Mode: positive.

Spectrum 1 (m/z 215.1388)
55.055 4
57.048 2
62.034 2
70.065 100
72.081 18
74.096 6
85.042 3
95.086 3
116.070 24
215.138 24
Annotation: Likely formula C10H18N2O3 ([M+H]+, ion C10H19N2O3+). RT = 1.3 min.
Peak assignments: 55.055 = C4H7+ loss of C6H12N2O3; 70.065 = C4H8N+ loss of C6H11NO3; 72.081 = C4H10N+ loss of C6H9NO3; 74.096 = C4H12N+ loss of C6H7NO3; 116.070 = C5H10NO2+ loss of C5H9NO; 215.138 = C10H19N2O3+ (precursor)

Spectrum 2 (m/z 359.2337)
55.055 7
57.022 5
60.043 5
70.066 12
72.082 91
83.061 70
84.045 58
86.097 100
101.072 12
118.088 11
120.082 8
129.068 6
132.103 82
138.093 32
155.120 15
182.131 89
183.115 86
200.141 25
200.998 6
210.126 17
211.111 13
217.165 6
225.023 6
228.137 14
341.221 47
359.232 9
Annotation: Likely formula C16H30N4O5 ([M+H]+, ion C16H31N4O5+). RT = 3.7 min.
Structure candidates for C16H30N4O5 [M+H]+, most likely first: Gln-Val-Leu, CC(C)CC(NC(=O)C(NC(=O)C(N)CCC(N)=O)C(C)C)C(=O)O, p=0.16; none of these, p=0.84
Peak assignments: 55.055 = C4H7+; 70.066 = C4H8N+; 72.082 = C4H10N+; 83.061 = C4H7N2+; 84.045 = C4H6NO+; 86.097 = C5H12N+; 101.072 = C4H9N2O+; 118.088 = C5H12NO2+; 120.082 = C8H10N+; 129.068 = C5H9N2O2+; 132.103 = C6H14NO2+; 183.115 = C14H15+ loss of C2H16N4O5; 210.126 = C15H16N+ loss of CH15N3O5; 217.165 = C9H21N4O2+ loss of C7H10O3; 341.221 = C16H29N4O4+ loss of H2O; 359.232 = C16H31N4O5+ (precursor)

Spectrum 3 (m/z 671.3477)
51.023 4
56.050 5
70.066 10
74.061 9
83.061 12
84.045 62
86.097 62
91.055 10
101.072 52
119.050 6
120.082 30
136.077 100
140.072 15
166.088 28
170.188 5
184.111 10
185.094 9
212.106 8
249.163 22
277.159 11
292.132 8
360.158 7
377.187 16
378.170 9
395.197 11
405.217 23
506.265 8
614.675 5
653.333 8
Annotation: Likely formula C33H46N6O9 ([M+H]+, ion C33H47N6O9+). RT = 4.1 min.
Structure candidates for C33H46N6O9 [M+H]+, most likely first: CC(C)CC(N)C(=O)NC(Cc1ccc(O)cc1)C(=O)NC(CCC(N)=O)C(=O)NC(C(=O)NC(Cc1ccccc1)C(=O)O)C(C)O (in silico), p=0.12; none of these, p=0.88
Peak assignments: 51.023 = C4H3+; 56.050 = C3H6N+; 70.066 = C4H8N+; 74.061 = C3H8NO+; 83.061 = C4H7N2+; 84.045 = C4H6NO+; 86.097 = C5H12N+; 91.055 = C7H7+; 101.072 = C4H9N2O+; 119.050 = C8H7O+; 120.082 = C8H10N+; 136.077 = C8H10NO+; 140.072 = C7H10NO2+; 166.088 = C9H12NO2+; 184.111 = C13H14N+; 212.106 = C14H14NO+; 249.163 = C19H21+; 277.159 = C20H21O+; 377.187 = C23H25N2O3+; 378.170 = C23H24NO4+; 395.197 = C23H27N2O4+; 653.333 = C33H45N6O8+ loss of H2O

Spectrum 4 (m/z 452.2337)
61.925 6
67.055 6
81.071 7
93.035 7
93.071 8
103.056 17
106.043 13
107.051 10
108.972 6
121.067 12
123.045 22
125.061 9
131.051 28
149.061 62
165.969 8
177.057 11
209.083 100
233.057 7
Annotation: The ion is C23H34NO8+. RT = 4.6 min.
Peak assignments: 67.055 = C5H7+; 81.071 = C6H9+; 93.035 = C6H5O+; 93.071 = C7H9+; 103.056 = C8H7+; 107.051 = C7H7O+; 123.045 = C7H7O2+; 125.061 = C7H9O2+; 149.061 = C9H9O2+

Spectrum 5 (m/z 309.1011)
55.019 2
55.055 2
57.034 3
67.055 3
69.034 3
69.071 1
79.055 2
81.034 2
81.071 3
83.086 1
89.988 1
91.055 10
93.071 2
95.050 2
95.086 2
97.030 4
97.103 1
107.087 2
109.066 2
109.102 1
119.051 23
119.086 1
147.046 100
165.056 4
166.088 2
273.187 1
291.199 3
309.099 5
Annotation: The ion is C15H17O7+. RT = 4.6 min.
Peak assignments: 91.055 = C7H7+; 97.030 = C5H5O2+; 119.051 = C8H7O+ loss of C7H10O6; 147.046 = C9H7O2+ loss of C6H10O5; 309.099 = C15H17O7+ (precursor)

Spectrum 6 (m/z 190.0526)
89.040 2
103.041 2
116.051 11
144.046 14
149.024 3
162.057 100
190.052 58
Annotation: Likely formula C7H11NO3S ([M+H]+, ion C7H12NO3S+). RT = 4.6 min.
Structure candidates for C7H11NO3S [M+H]+, most likely first: CC(NC1CCSC1=O)C(=O)O, p=0.11; CC1(C)SCC(C(=O)O)N1C=O, p=0.10; 3-[formyl(methyl)amino]thiolane-3-carboxylic acid, CN(C=O)C1(C(=O)O)CCSC1, p=0.05; 3-formyl-5,5-dimethyl-1,3-thiazolidine-4-carboxylic acid, CC1(C)SCN(C=O)C1C(=O)O, p=0.04; 6,6-dimethyl-5-oxothiomorpholine-3-carboxylic acid, CC1(C)SCC(C(=O)O)NC1=O, p=0.04; none of these, p=0.66
Peak assignments: 162.057 = C6H12NO2S+ loss of CO; 190.052 = C7H12NO3S+ (precursor)

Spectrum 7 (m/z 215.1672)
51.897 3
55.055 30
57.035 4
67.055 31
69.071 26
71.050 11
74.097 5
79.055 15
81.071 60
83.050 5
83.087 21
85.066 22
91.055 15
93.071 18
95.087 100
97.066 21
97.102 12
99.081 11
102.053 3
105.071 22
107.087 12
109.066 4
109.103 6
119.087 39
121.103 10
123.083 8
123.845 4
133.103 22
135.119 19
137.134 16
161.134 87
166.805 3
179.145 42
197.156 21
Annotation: The ion is C12H23O3+. RT = 4.7 min.
Peak assignments: 55.055 = C4H7+ loss of C8H16O3; 57.035 = C3H5O+ loss of C9H18O2; 67.055 = C5H7+ loss of C7H16O3; 69.071 = C5H9+ loss of C7H14O3; 71.050 = C4H7O+ loss of C8H16O2; 79.055 = C6H7+ loss of C6H16O3; 81.071 = C6H9+ loss of C6H14O3; 83.050 = C5H7O+ loss of C7H16O2; 83.087 = C6H11+ loss of C6H12O3; 85.066 = C5H9O+ loss of C7H14O2; 91.055 = C7H7+ loss of C5H16O3; 93.071 = C7H9+ loss of C5H14O3; 95.087 = C7H11+ loss of C5H12O3; 97.066 = C6H9O+ loss of C6H14O2; 97.102 = C7H13+ loss of C5H10O3; 99.081 = C6H11O+ loss of C6H12O2; 105.071 = C8H9+ loss of C4H14O3; 107.087 = C8H11+ loss of C4H12O3; 109.066 = C7H9O+ loss of C5H14O2; 119.087 = C9H11+ loss of C3H12O3; 133.103 = C10H13+ loss of C2H10O3

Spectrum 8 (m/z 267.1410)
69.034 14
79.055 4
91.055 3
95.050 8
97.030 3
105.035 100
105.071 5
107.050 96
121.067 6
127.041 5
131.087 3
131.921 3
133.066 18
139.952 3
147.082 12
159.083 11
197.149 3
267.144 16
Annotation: The ion is C18H19O2+. RT = 4.9 min.
Peak assignments: 69.034 = C4H5O+ loss of C14H14O; 79.055 = C6H7+ loss of C12H12O2; 95.050 = C6H7O+ loss of C12H12O; 105.035 = C7H5O+ loss of C11H14O; 105.071 = C8H9+ loss of C10H10O2; 107.050 = C7H7O+ loss of C11H12O; 133.066 = C9H9O+ loss of C9H10O; 147.082 = C10H11O+ loss of C8H8O

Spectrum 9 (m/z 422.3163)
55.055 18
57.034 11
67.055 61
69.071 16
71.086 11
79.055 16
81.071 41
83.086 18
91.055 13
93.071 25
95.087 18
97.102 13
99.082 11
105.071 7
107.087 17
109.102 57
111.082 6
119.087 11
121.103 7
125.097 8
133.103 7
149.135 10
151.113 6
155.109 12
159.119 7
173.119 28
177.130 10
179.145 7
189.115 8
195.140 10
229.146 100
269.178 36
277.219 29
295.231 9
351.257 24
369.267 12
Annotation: The ion is C21H44NO7+. RT = 5.5 min.
Peak assignments: 55.055 = C4H7+; 57.034 = C3H5O+; 67.055 = C5H7+; 69.071 = C5H9+; 71.086 = C5H11+; 79.055 = C6H7+; 81.071 = C6H9+; 83.086 = C6H11+; 91.055 = C7H7+; 93.071 = C7H9+; 95.087 = C7H11+; 97.102 = C7H13+; 99.082 = C6H11O+; 105.071 = C8H9+; 107.087 = C8H11+; 109.102 = C8H13+; 111.082 = C7H11O+; 119.087 = C9H11+; 121.103 = C9H13+; 125.097 = C8H13O+; 151.113 = C10H15O+; 179.145 = C12H19O+; 277.219 = C18H29O2+ loss of C3H15NO5; 369.267 = C21H37O5+ loss of 2 H2O + NH3

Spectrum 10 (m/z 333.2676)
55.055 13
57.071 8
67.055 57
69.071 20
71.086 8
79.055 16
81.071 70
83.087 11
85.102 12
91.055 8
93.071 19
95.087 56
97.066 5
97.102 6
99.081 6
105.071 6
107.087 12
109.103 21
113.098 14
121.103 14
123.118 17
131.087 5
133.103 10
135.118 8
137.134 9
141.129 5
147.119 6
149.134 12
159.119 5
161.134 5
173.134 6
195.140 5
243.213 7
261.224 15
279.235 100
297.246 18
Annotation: Level 4: C21H35NO2+. RT = 5.9 min.
Peak assignments: 55.055 = C4H7+; 57.071 = C4H9+; 67.055 = C5H7+; 69.071 = C5H9+; 71.086 = C5H11+; 79.055 = C6H7+; 81.071 = C6H9+; 83.087 = C6H11+; 85.102 = C6H13+; 91.055 = C7H7+; 93.071 = C7H9+; 95.087 = C7H11+; 97.066 = C6H9O+; 97.102 = C7H13+; 99.081 = C6H11O+; 105.071 = C8H9+; 107.087 = C8H11+; 109.103 = C8H13+; 113.098 = C7H13O+; 121.103 = C9H13+; 123.118 = C9H15+; 133.103 = C10H13+; 135.118 = C10H15+ loss of C11H20NO2; 141.129 = C9H17O+ loss of C12H18NO; 149.134 = C11H17+ loss of C10H18NO2; 159.119 = C12H15+ loss of C9H20NO2; 173.134 = C13H17+ loss of C8H18NO2; 243.213 = C18H27+ loss of C3H8NO2; 261.224 = C18H29O+ loss of C3H6NO; 279.235 = C18H31O2+ loss of C3H4N

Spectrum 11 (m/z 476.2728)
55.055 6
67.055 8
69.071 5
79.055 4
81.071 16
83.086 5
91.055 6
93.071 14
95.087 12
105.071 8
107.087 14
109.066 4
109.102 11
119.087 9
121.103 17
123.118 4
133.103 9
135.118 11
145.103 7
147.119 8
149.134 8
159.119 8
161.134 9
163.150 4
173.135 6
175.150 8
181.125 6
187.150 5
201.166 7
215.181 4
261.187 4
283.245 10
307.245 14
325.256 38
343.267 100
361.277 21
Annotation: Likely formula C23H38O7S ([M+NH4]+, ion C23H42NO7S+). RT = 6.1 min.
Structure candidates for C23H38O7S [M+NH4]+, most likely first: CC(CC(=O)O)C1CCC2C3C(O)CC4CC(OS(=O)(=O)O)CCC4(C)C3CCC12C (in silico), p=0.07; CC(CC(=O)O)C1CCC2C3C(OS(=O)(=O)O)CC4CC(O)CCC4(C)C3CCC12C (in silico), p=0.06; Deoxycholic acid 3-sulfate, CC(CCC(=O)O)C1CCC2C3CCC4CC(OS(=O)(=O)O)CCC4(C)C3CC(O)C12, p=0.03; none of these, p=0.84
Peak assignments: 55.055 = C4H7+; 67.055 = C5H7+; 69.071 = C5H9+; 79.055 = C6H7+; 81.071 = C6H9+; 83.086 = C6H11+; 91.055 = C7H7+; 93.071 = C7H9+; 95.087 = C7H11+; 105.071 = C8H9+; 107.087 = C8H11+; 109.102 = C8H13+; 119.087 = C9H11+; 121.103 = C9H13+; 123.118 = C9H15+; 133.103 = C10H13+; 135.118 = C10H15+; 145.103 = C11H13+; 149.134 = C11H17+; 161.134 = C12H17+; 173.135 = C10H21S+; 175.150 = C10H23S+; 187.150 = C11H23S+; 283.245 = C18H35S+ loss of C5H7NO7; 325.256 = C20H37OS+ loss of C3H5NO6; 343.267 = C20H39O2S+ loss of C3H3NO5; 361.277 = C20H41O3S+ loss of C3HNO4

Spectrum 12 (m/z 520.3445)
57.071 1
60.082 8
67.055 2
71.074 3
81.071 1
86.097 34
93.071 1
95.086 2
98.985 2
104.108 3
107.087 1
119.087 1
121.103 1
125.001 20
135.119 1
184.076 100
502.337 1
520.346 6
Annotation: C26H50NO7P, seen as [M+H]+: LPC 18:2. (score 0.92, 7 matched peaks). RT = 7.3 min.
Peak assignments: 86.097 = C5H12N+; 98.985 = H4O4P+; 104.108 = C5H14NO+; 125.001 = C2H6O4P+; 184.076 = C12H10NO+; 520.346 = C26H51NO7P+ (precursor)

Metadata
Organism: Mus musculus
Acquired on: Q Exactive
Data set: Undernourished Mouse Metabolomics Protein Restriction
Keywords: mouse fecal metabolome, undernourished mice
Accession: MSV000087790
